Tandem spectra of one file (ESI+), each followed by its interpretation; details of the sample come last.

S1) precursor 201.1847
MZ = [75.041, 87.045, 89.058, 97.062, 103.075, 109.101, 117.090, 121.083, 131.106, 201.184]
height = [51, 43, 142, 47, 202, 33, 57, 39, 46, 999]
Peaks explained: 131.106 C7H15O2+, 117.090 C6H13O2+, 109.101 C8H13+, 103.075 C5H11O2+. Ion C12H25O2+, likely [M+H]+ of C12H24O2; structure open. (p = 0.90). RT 383 s.
Chance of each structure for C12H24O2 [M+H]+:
Dodecanoic acid, CCCCCCCCCCCC(=O)O, p=0.28
Decyl acetate, CCCCCCCCCCOC(C)=O, p=0.07
none of these, p=0.65

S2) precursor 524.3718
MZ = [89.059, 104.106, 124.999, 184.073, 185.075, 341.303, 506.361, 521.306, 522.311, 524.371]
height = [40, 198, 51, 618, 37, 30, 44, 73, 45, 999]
Main product ions: 341.303 C21H41O3+, 124.999 C2H6O4P+, 104.106 C5H14NO+. Lipid: LPC 18:0 (C26H54NO7P, [M+H]+). RT 392 s.

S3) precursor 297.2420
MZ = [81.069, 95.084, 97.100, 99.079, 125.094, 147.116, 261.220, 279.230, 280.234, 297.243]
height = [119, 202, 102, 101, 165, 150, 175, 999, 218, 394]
Fragment formulas: 279.230 C18H31O2+, 95.084 C7H11+. Ion formula C18H33O3+; adduct and structure open. (p = 1.00). RT 387 s.

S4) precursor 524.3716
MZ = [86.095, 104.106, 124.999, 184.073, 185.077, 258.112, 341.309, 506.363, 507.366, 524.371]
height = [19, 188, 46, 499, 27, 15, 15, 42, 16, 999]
Main product ions: 184.073 C5H15NO4P+, 124.999 C2H6O4P+, 104.106 C5H14NO+. LPC 18:0, C26H54NO7P, [M+H]+; lysophosphatidylcholine by its class-specific fragments. RT 394 s.

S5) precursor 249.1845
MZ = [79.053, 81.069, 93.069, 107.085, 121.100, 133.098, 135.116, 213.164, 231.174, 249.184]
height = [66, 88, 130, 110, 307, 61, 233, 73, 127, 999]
Fragment formulas: 231.174 C16H23O+, 135.116 C10H15+, 121.100 C9H13+, 93.069 C7H9+. Ion formula C16H25O2+; adduct and structure open. (p = 1.00). RT 369 s.

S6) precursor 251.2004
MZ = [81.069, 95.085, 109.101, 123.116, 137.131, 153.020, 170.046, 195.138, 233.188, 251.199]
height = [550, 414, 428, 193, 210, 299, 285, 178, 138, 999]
Assigned ions: 137.131 C10H17+, 109.101 C8H13+, 95.085 C7H11+, 81.069 C6H9+. Ion formula C16H27O2+; adduct and structure open. (p = 1.00). RT 389 s.

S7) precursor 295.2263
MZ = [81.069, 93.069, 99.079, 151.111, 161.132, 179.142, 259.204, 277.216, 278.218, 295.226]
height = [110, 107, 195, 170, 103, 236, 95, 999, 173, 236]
C18H30O3, [M+H]+: FA 18:3;O or an isomer (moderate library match). RT 371 s.

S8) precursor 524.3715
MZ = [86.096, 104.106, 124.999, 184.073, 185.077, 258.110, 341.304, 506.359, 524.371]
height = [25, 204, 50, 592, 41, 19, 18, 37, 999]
Fragment formulas: 506.359 C26H53NO6P+, 184.073 C5H15NO4P+, 124.999 C2H6O4P+, 104.106 C5H14NO+, 86.096 C5H12N+. lysophosphatidylcholine; LPC 18:0; C26H54NO7P; [M+H]+. RT 393 s.

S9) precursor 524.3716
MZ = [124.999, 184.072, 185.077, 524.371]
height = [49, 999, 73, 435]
Fragment formulas: 184.072 C5H15NO4P+, 124.999 C2H6O4P+. [M+H]+ of LPC 18:0, C26H54NO7P (rule-based lipid annotation). RT 386 s.

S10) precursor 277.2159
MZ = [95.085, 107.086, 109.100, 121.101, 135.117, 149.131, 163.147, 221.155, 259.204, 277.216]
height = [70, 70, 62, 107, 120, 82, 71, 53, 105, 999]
Main product ions: 259.204 C18H27O+, 163.147 C12H19+, 149.131 C11H17+, 135.117 C10H15+, 121.101 C9H13+, 95.085 C7H11+. Ion formula C18H29O2+; adduct and structure open. (p = 1.00). RT 402 s.

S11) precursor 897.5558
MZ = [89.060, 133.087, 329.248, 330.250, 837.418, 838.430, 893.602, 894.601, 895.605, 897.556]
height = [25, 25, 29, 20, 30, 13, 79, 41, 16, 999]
No confident match or formula. RT 409 s.

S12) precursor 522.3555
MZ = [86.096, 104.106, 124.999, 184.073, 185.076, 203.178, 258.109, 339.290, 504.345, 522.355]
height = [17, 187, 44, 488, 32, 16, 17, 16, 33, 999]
Peaks explained: 184.073 C5H15NO4P+, 104.106 C5H14NO+. lysophosphatidylcholine; LPC 18:1; C26H52NO7P; [M+H]+. RT 369 s.

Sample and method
Source: Homo sapiens
Instrument: maXis
Study design: Untargeted LC-MS/MS metabolomics of fecal swab samples from a large citizen-science human gut cohort.
This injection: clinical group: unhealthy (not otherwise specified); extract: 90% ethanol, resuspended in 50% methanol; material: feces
Dataset: AmericanGut3K dataset
Accession: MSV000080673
